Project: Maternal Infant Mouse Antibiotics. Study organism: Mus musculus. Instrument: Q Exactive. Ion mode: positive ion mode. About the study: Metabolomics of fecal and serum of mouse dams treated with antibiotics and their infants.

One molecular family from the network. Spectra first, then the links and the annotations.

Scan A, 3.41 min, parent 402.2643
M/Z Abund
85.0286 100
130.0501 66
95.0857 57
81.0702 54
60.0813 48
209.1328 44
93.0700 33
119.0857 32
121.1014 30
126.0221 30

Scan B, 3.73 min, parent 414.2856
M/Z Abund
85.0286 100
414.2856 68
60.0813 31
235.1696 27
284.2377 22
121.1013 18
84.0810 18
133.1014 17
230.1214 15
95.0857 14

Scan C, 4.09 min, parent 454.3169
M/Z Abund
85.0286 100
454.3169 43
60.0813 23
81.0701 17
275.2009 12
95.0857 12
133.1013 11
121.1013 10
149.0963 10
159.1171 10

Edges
C = B +C3H4 (40.0312)
C = A +CH8O2 (52.0526)

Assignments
C: Fragments: 85.0286 C4H5O2+, 60.0813 C3H10N+. Level 3: CAR 18:3;O2 | C25H43NO6 | [M+H]+. Only the carbons, unsaturation and extra oxygens of the chain are known.
B: Main product ions: 85.0286 C4H5O2+, 60.0813 C3H10N+. [M+H]+ of CAR 15:2;O2, C22H39NO6 (rule-based lipid annotation).
A: Fragment formulas: 130.0501 C5H8NO3+, 85.0286 C4H5O2+. Tentative composition C24H36NO4+. Estimated probability 0.79.
